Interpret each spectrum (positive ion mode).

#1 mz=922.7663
- m=243.2138 h=19
- m=261.2179 h=16
- m=261.2307 h=16
- m=279.2241 h=8
- m=279.2369 h=24
- m=295.2284 h=8 "C18H31O3+"
- m=313.2722 h=15 "C19H37O3+"
- m=313.2829 h=7
- m=317.2539 h=18
- m=353.2675 h=26 "C21H37O4+"
- m=489.3515 h=18 "C37H45+"
- m=573.4409 h=11 "C32H61O8+"
- m=573.4711 h=42 "C33H65O7+"
- m=573.5020 h=44
- m=574.4956 h=41
- m=575.4865 h=22 "C33H67O7+"
- m=575.5203 h=14 "C34H71O6+"
- m=576.5012 h=12
- m=591.4623 h=24 "C36H63O6+"
- m=591.5009 h=83 "C37H67O5+"
- m=592.5051 h=23
- m=595.4983 h=15 "C36H67O6+"
- m=607.4731 h=8 "C33H67O9+"
- m=613.4868 h=66
- m=614.4863 h=23
- m=615.3718 h=17
- m=631.4992 h=22
- m=632.5217 h=15 "C39H70NO5+"
- m=637.8223 h=9
- m=851.7089 h=39 "C55H95O6+ loss of H9NO3"
- m=852.6815 h=8
- m=852.7304 h=13 "C51H98NO8+ loss of C4H6O"
- m=853.7257 h=12
- m=869.7290 h=100 "C55H97O7+ loss of 2 H2O + NH3"
- m=870.7242 h=30 "C54H96NO7+ loss of CH8O2"
- m=871.7462 h=7
Annotation: Composition C55H104NO9+; not identified further. Likely class: Glycerolipids. RT 5.0 min. CE 20.

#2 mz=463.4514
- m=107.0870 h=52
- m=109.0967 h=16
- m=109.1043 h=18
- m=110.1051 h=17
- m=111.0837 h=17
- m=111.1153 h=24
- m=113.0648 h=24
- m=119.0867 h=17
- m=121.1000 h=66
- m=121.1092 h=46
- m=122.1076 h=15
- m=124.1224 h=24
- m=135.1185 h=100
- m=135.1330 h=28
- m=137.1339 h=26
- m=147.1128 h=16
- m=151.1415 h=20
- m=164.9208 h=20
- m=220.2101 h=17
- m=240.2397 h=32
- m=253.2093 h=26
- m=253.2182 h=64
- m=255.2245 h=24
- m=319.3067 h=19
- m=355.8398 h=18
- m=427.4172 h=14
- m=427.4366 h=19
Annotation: Unassigned. RT 4.9 min. CE 20.

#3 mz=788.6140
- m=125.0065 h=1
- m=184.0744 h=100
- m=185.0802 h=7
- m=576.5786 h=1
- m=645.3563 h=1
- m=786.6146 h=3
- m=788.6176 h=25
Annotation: phosphatidylcholine; PC 36:1; C44H86NO8P; [M+H]+. Only the total of carbons and double bonds is known. RT 4.9 min. CE 20.

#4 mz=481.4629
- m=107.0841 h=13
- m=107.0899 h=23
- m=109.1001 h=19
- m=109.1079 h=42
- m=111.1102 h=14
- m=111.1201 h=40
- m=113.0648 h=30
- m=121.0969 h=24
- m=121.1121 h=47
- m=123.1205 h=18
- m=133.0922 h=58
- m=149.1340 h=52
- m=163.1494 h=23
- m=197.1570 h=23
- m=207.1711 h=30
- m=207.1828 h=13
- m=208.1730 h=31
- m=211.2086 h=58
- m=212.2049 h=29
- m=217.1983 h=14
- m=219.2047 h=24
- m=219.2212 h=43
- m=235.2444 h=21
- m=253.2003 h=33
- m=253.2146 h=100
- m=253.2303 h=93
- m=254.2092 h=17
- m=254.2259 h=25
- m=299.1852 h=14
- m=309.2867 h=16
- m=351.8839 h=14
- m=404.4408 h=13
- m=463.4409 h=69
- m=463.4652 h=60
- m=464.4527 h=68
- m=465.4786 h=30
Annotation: Unassigned. RT 4.9 min. CE 20.

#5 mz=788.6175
- m=104.1110 h=1
- m=124.9999 h=2
- m=125.0068 h=1
- m=138.0514 h=4
- m=184.0469 h=7
- m=184.0754 h=100 "C12H10NO+"
- m=185.0773 h=6
- m=186.0848 h=1
- m=247.1681 h=2
- m=321.3867 h=1
- m=387.1600 h=1
- m=505.3650 h=1
- m=509.3533 h=1
- m=659.5770 h=2
Annotation: Lipid: PC 36:1 (C44H86NO8P, [M+H]+). RT 5.0 min. CE 20.

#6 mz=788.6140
- m=184.0753 h=100 "C12H10NO+"
- m=185.0785 h=8
- m=186.0700 h=1
- m=186.0824 h=2
- m=524.3564 h=3
- m=788.6147 h=17 "C44H87NO8P+ precursor"
Annotation: [M+H]+ of PC 36:1, C44H86NO8P (rule-based lipid annotation). RT 4.9 min. CE 20.

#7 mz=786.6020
- m=184.0759 h=100 "C12H10NO+"
- m=185.0724 h=4
- m=185.0872 h=1
- m=327.2870 h=1
- m=784.6069 h=1
- m=786.6022 h=25 "C44H85NO8P+ precursor"
Annotation: Composition C44H85NO8P+; not identified further. Likely class: Glycerophospholipids. RT 4.8 min. CE 20.

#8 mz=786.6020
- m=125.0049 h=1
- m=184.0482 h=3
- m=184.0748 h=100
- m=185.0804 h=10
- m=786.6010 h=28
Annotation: Composition C44H85NO8P+; not identified further. Likely class: Glycerophospholipids. RT 4.8 min. CE 20.

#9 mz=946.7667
- m=133.1014 h=21 "C10H13+"
- m=243.1962 h=10 "C14H27O3+"
- m=243.2116 h=9 "C18H27+"
- m=261.2212 h=22 "C18H29O+"
- m=279.2392 h=19
- m=295.2325 h=8
- m=335.2604 h=8
- m=337.2807 h=14
- m=353.2514 h=16 "C17H37O7+"
- m=388.3047 h=21 "C21H42NO5+"
- m=597.4938 h=85
- m=598.4977 h=60
- m=598.6302 h=8 "C42H80N+"
- m=613.4716 h=38
- m=613.5011 h=23 "C36H69O7+"
- m=614.4515 h=10
- m=614.4974 h=12 "C35H68NO7+"
- m=615.5056 h=100
- m=616.4954 h=25 "C38H66NO5+"
- m=617.5045 h=8
- m=631.4893 h=47 "C39H67O6+"
- m=631.5217 h=9
- m=632.4902 h=11
- m=632.5196 h=11 "C39H70NO5+"
- m=633.5143 h=20 "C39H69O6+"
- m=634.5139 h=9
- m=875.7137 h=40 "C57H95O6+ loss of H9NO3"
- m=876.7408 h=20
- m=877.7342 h=12
- m=893.7025 h=45
- m=893.7385 h=34 "C54H101O9+ loss of C3H3N"
- m=894.5792 h=9
- m=894.7273 h=36
- m=911.7203 h=36
- m=911.7530 h=19
- m=912.7419 h=20
Annotation: Composition C57H104NO9+; not identified further. Likely class: Glycerolipids. RT 4.8 min. CE 20.

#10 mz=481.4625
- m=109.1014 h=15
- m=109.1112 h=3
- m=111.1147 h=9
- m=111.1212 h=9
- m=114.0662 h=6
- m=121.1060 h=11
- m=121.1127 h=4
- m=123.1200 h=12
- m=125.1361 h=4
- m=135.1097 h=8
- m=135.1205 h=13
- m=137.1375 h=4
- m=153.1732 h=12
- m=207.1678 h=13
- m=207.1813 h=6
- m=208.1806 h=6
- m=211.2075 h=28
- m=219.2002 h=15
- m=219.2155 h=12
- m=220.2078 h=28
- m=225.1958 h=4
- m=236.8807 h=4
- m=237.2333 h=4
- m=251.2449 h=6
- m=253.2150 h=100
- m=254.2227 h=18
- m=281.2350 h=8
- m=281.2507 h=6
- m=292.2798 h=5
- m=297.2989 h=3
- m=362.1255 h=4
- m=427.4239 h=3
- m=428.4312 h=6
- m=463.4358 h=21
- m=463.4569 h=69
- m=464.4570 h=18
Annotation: No confident match or formula. RT 4.9 min. CE 20.

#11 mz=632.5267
- m=105.0698 h=5 "C8H9+"
- m=107.0874 h=19
- m=108.0930 h=7
- m=109.0956 h=29
- m=109.1034 h=22
- m=110.1051 h=8
- m=123.1213 h=43
- m=125.1344 h=5
- m=131.0890 h=9
- m=135.1181 h=10 "C10H15+"
- m=147.1174 h=10 "C11H15+"
- m=147.1258 h=7
- m=149.1307 h=16
- m=159.1181 h=6 "C12H15+"
- m=161.1313 h=6 "C12H17+"
- m=161.1402 h=7
- m=165.1319 h=9
- m=173.1359 h=9
- m=231.2120 h=6 "C17H27+"
- m=232.0723 h=48
- m=243.2127 h=5 "C18H27+"
- m=259.1983 h=8
- m=261.2087 h=8
- m=263.2457 h=10
- m=275.2344 h=7
- m=335.2522 h=81
- m=335.2706 h=24 "C25H35+"
- m=336.2598 h=23
- m=337.2779 h=100
- m=338.2733 h=5
- m=338.3013 h=7
- m=527.4152 h=9
- m=597.4880 h=57 "C39H65O4+ loss of H2O + NH3"
- m=598.4907 h=42
- m=615.4134 h=6
- m=615.5003 h=11 "C39H67O5+ loss of NH3"
Annotation: Composition C39H70NO5+; not identified further. Likely class: Glycerolipids. RT 4.7 min. CE 20.

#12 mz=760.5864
- m=184.0258 h=2
- m=184.0429 h=2
- m=184.0764 h=100 "C12H10NO+"
- m=185.0740 h=7
- m=185.0834 h=3
- m=575.5074 h=3
Annotation: C42H83NO8P+; most likely C42H82NO8P as [M+H]+. No structure assigned. Likely class: Glycerophospholipids. RT 4.7 min. CE 20.

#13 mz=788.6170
- m=166.0680 h=2
- m=183.9645 h=1
- m=184.0499 h=6
- m=184.0752 h=100 "C12H10NO+"
- m=185.0754 h=3
- m=186.0811 h=3
- m=788.6180 h=25 "C44H87NO8P+ precursor"
Annotation: [M+H]+ of PC 36:1, C44H86NO8P (rule-based lipid annotation). RT 5.0 min. CE 20.

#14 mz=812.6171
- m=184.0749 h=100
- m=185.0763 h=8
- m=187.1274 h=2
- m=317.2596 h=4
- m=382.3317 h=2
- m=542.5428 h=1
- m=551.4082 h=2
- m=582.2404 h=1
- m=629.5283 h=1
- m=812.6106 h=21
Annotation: PC 38:3, C46H86NO8P, [M+H]+; phosphatidylcholine by its class-specific fragments. RT 4.8 min. CE 20.

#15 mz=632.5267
- m=105.0652 h=4
- m=107.0871 h=7
- m=109.1029 h=12
- m=119.0852 h=5 "C9H11+"
- m=121.1056 h=13
- m=135.1186 h=6
- m=141.9639 h=5
- m=149.1268 h=6
- m=159.1164 h=6 "C12H15+"
- m=175.1414 h=4
- m=177.1691 h=13
- m=207.1736 h=8 "C14H23O+"
- m=233.2283 h=5 "C17H29+"
- m=243.2093 h=10 "C18H27+"
- m=245.2313 h=5
- m=247.2125 h=4
- m=261.2222 h=37 "C18H29O+"
- m=261.3101 h=31
- m=262.2304 h=5
- m=263.2310 h=7
- m=263.2451 h=5
- m=264.2415 h=10
- m=315.2076 h=4
- m=317.2331 h=14 "C17H33O5+"
- m=335.2014 h=5 "C23H27O2+"
- m=335.2383 h=14 "C24H31O+"
- m=335.2615 h=74
- m=336.2619 h=15
- m=337.2723 h=100 "C21H37O3+"
- m=338.2804 h=13
- m=338.2954 h=5
- m=339.2957 h=4
- m=597.4917 h=33 "C39H65O4+ loss of H2O + NH3"
- m=598.5008 h=11
- m=615.4955 h=10 "C39H67O5+ loss of NH3"
- m=616.5216 h=9
Annotation: Composition C39H70NO5+; not identified further. Likely class: Glycerolipids. RT 4.7 min. CE 20.

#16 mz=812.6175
- m=125.0024 h=1
- m=184.0048 h=3
- m=184.0750 h=100 "C12H10NO+"
- m=185.0640 h=11
- m=185.0842 h=1
- m=189.9576 h=1
- m=538.3665 h=12 "C30H53NO5P+"
- m=550.3835 h=1
- m=812.6157 h=29 "C46H87NO8P+ precursor"
Annotation: [M+H]+ of PC 38:3, C46H86NO8P (rule-based lipid annotation). RT 4.7 min. CE 20.

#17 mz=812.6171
- m=183.9082 h=2
- m=184.0374 h=1
- m=184.0751 h=100 "C12H10NO+"
- m=185.0786 h=3
- m=186.0862 h=2
- m=812.6224 h=26 "C46H87NO8P+ precursor"
Annotation: Lipid: PC 38:3 (C46H86NO8P, [M+H]+). RT 4.8 min. CE 20.

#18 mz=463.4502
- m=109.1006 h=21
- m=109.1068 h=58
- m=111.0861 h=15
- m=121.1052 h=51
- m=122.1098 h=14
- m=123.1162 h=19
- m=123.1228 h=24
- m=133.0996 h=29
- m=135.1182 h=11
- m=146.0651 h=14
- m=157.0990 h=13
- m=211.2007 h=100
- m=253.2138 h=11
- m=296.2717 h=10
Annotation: Unknown. RT 5.0 min. CE 20.

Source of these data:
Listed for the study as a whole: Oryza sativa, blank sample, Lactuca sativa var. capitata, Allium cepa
Mass spectrometer: Waters Xevo G2 Q-Tof
Sample metadata: organism: Hordeum vulgare; cultivar: Rokujo oomugi; tissue: seed
Dataset: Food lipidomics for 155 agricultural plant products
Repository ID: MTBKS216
